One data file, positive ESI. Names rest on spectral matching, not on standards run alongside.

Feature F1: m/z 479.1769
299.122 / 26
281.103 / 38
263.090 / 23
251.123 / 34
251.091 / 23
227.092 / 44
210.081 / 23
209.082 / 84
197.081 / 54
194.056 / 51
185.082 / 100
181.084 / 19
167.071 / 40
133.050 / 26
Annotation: C20H30O13, [M+H]+: Kelampayoside A or an isomer (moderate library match). O(c1cc(OC)c(OC)c(OC)c1)C1OC(COC2OCC(O)(CO)C2O)C(O)C(O)C1O Alternative with the same formula: 2-[(3,4,5-trihydroxyoxan-2-yl)oxymethyl]-6-(3,4,5-trimethoxyphenoxy)oxane-3,4,5-triol (COc1cc(OC2OC(COC3OCC(O)C(O)C3O)C(O)C(O)C2O)cc(OC)c1OC). Elutes at 137 s.
Peaks: 281.103 C14H17O6+ | 263.090 C14H15O5+ | 251.091 C13H15O5+ | 227.092 C11H15O5+ | 209.082 C11H13O4+ | 197.081 C10H13O4+ | 185.082 C9H13O4+ | 167.071 C9H11O3+ | 133.050 C5H9O4+

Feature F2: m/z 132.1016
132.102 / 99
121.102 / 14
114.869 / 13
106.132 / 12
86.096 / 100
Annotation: Ion C6H14NO2+, likely [M+H]+ of C6H13NO2; structure open. Likely class: Carboxylic acids and derivatives. Elutes at 427 s.
Candidates for C6H13NO2 [M+H]+, with the chance of each: Isoleucine, CCC(C)C(N)C(=O)O: 0.26 | Leucine, CC(C)CC(N)C(=O)O: 0.05 | other: 0.69
Peaks: 132.102 C6H14NO2+ (precursor) | 86.096 C5H12N+

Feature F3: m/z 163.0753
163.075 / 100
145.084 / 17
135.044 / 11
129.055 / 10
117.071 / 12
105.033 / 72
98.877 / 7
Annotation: Ion formula C10H11O2+; adduct and structure open. Possibly formed in the source. Elutes at 51 s.
Peaks: 163.075 C10H11O2+ (precursor) | 135.044 C8H7O2+ | 105.033 C7H5O+

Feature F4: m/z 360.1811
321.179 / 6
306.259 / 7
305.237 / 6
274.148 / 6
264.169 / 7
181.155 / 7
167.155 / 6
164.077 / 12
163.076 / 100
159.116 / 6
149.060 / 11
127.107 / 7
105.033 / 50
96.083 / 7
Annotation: Ion formula C20H26NO5+; adduct and structure open. Elutes at 347 s.
Peaks: 163.076 C10H11O2+ | 159.116 C12H15+ | 149.060 C9H9O2+ | 105.033 C7H5O+

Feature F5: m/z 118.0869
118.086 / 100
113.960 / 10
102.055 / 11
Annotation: Ion formula C5H12NO2+; adduct and structure open. Elutes at 350 s.
Peaks: 118.086 C5H12NO2+ (precursor) | 102.055 C4H8NO2+

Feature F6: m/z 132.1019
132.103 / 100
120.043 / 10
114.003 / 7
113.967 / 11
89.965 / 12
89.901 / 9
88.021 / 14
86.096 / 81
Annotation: Ion C6H14NO2+, likely [M+H]+ of C6H13NO2; structure open. Elutes at 266 s.
Candidates for C6H13NO2 [M+H]+, with the chance of each: Isoleucine, CCC(C)C(N)C(=O)O: 0.13 | Leucine, CC(C)CC(N)C(=O)O: 0.05 | other: 0.82
Peaks: 132.103 C6H14NO2+ (precursor) | 86.096 C5H12N+

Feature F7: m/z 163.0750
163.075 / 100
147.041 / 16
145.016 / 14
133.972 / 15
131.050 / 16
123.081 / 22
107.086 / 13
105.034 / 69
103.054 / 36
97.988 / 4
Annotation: Ion C10H11O2+, likely [M+H]+ of C10H10O2; structure open. Elutes at 157 s.
Candidates for C10H10O2 [M+H]+, with the chance of each: Benzoylacetone, CC(=O)CC(=O)c1ccccc1: 0.25 | 1-methoxy-3-methylidene-1H-2-benzofuran, C=C1OC(OC)c2ccccc21: 0.05 | C=CCc1ccc2c(OC)c1O2: 0.05 | other: 0.65
Peaks: 163.075 C10H11O2+ (precursor) | 131.050 C9H7O+ | 107.086 C8H11+ | 105.034 C7H5O+ | 103.054 C8H7+

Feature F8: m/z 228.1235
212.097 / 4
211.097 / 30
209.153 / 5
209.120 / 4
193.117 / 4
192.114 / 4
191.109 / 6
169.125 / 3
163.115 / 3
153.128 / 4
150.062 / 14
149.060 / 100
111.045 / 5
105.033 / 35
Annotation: Ion C11H18NO4+, likely [M+NH4]+ of C11H14O4; structure open. Likely class: Benzene and substituted derivatives. Elutes at 203 s.
Candidates for C11H14O4 [M+NH4]+, with the chance of each: 2-(2-Hydroxyethoxy)ethyl benzoate, O=C(OCCOCCO)c1ccccc1: 0.53 | other: 0.47
Peaks: 211.097 C11H15O4+ | 149.060 C9H9O2+ | 111.045 C6H7O2+ | 105.033 C7H5O+

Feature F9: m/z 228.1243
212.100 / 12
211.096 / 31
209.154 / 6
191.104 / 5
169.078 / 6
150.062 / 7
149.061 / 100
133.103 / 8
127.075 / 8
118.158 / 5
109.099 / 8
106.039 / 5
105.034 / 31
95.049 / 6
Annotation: Ion C11H18NO4+, likely [M+NH4]+ of C11H14O4; structure open. Elutes at 208 s.
Candidates for C11H14O4 [M+NH4]+, with the chance of each: 2-(2-Hydroxyethoxy)ethyl benzoate, O=C(OCCOCCO)c1ccccc1: 0.52 | other: 0.48
Peaks: 211.096 C11H15O4+ | 149.061 C9H9O2+ | 127.075 C7H11O2+ | 105.034 C7H5O+ | 95.049 C6H7O+

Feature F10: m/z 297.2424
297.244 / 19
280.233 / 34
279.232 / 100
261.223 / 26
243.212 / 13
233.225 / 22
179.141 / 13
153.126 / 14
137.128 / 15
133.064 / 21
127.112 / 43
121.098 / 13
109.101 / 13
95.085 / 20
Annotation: Ion formula C18H33O3+; adduct and structure open. Elutes at 301 s.
Peaks: 297.244 C18H33O3+ (precursor) | 279.232 C18H31O2+ | 261.223 C18H29O+ | 243.212 C18H27+ | 233.225 C17H29+ | 133.064 C9H9O+ | 127.112 C8H15O+ | 109.101 C8H13+ | 95.085 C7H11+

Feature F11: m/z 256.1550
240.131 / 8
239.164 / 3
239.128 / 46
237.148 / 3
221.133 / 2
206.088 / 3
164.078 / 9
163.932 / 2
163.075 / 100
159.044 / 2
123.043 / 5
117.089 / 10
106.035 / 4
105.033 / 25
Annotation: Ion C13H22NO4+, likely [M+NH4]+ of C13H18O4; structure open. Elutes at 248 s.
Candidates for C13H18O4 [M+NH4]+, with the chance of each: 1-(2-hydroxypropoxy)propan-2-yl benzoate, CC(O)COCC(C)OC(=O)c1ccccc1: 0.28 | 1-(1-hydroxypropan-2-yloxy)propan-2-yl benzoate, CC(CO)OCC(C)OC(=O)c1ccccc1: 0.09 | 2-(2-hydroxypropoxy)propyl benzoate, CC(O)COC(C)COC(=O)c1ccccc1: 0.07 | 2-(1-hydroxypropan-2-yloxy)propyl benzoate, CC(CO)OC(C)COC(=O)c1ccccc1: 0.03 | other: 0.53
Peaks: 239.128 C13H19O4+ | 163.075 C10H11O2+ | 123.043 C7H7O2+ | 105.033 C7H5O+

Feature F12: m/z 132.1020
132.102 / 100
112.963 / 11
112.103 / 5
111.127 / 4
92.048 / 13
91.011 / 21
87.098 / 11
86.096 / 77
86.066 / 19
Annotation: Ion C6H14NO2+, likely [M+H]+ of C6H13NO2; structure open. Elutes at 475 s.
Candidates for C6H13NO2 [M+H]+, with the chance of each: Leucine, CC(C)CC(N)C(=O)O: 0.15 | Isoleucine, CCC(C)C(N)C(=O)O: 0.05 | other: 0.80
Peaks: 132.102 C6H14NO2+ (precursor) | 86.096 C5H12N+

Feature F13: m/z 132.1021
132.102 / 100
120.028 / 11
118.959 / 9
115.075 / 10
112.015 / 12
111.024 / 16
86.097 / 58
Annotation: Ion C6H14NO2+, likely [M+H]+ of C6H13NO2; structure open. Elutes at 473 s.
Candidates for C6H13NO2 [M+H]+, with the chance of each: Leucine, CC(C)CC(N)C(=O)O: 0.42 | Isoleucine, CCC(C)C(N)C(=O)O: 0.12 | other: 0.46
Peaks: 132.102 C6H14NO2+ (precursor) | 115.075 C6H11O2+ | 86.097 C5H12N+

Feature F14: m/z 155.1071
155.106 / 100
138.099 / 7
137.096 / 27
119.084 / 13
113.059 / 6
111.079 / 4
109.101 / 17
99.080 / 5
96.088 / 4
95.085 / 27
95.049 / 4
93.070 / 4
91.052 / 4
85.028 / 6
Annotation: Ion C9H15O2+, likely [M+H]+ of C9H14O2; structure open. Elutes at 227 s.
Candidates for C9H14O2 [M+H]+, with the chance of each: Octahydrocoumarin, trans-(-)-, O=C1CCC2CCCCC2O1: 0.33 | 5-pent-1-enyloxolan-2-one, CCCC=CC1CCC(=O)O1: 0.18 | 5-(3-methylbut-1-enyl)oxolan-2-one, CC(C)C=CC1CCC(=O)O1: 0.05 | 5-(2,2-dimethylcyclopropyl)oxolan-2-one, CC1(C)CC1C1CCC(=O)O1: 0.03 | other: 0.41
Peaks: 155.106 C9H15O2+ (precursor) | 137.096 C9H13O+ | 113.059 C6H9O2+ | 111.079 C7H11O+ | 109.101 C8H13+ | 99.080 C6H11O+ | 95.085 C7H11+ | 95.049 C6H7O+ | 93.070 C7H9+ | 85.028 C4H5O2+

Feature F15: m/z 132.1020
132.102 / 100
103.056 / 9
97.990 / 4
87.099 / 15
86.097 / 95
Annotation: Ion C6H14NO2+, likely [M+H]+ of C6H13NO2; structure open. Likely class: Carboxylic acids and derivatives. Elutes at 230 s.
Candidates for C6H13NO2 [M+H]+, with the chance of each: Leucine, CC(C)CC(N)C(=O)O: 0.29 | other: 0.71
Peaks: 132.102 C6H14NO2+ (precursor) | 86.097 C5H12N+

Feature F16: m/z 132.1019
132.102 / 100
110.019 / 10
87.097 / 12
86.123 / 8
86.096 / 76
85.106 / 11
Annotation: Ion C6H14NO2+, likely [M+H]+ of C6H13NO2; structure open. Elutes at 335 s.
Candidates for C6H13NO2 [M+H]+, with the chance of each: Leucine, CC(C)CC(N)C(=O)O: 0.26 | Isoleucine, CCC(C)C(N)C(=O)O: 0.03 | other: 0.71
Peaks: 132.102 C6H14NO2+ (precursor) | 86.096 C5H12N+

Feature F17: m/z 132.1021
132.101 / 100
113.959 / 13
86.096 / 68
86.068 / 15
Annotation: Ion C6H14NO2+, likely [M+H]+ of C6H13NO2; structure open. Elutes at 375 s.
Candidates for C6H13NO2 [M+H]+, with the chance of each: Isoleucine, CCC(C)C(N)C(=O)O: 0.26 | Leucine, CC(C)CC(N)C(=O)O: 0.05 | other: 0.69
Peaks: 132.101 C6H14NO2+ (precursor) | 86.096 C5H12N+

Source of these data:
Species: Homo sapiens
Instrument: maXis
Preparation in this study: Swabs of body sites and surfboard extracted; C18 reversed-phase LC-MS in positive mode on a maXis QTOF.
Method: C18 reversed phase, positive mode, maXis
Material: skin swab: Foot
Study: Surferbiome Ireland
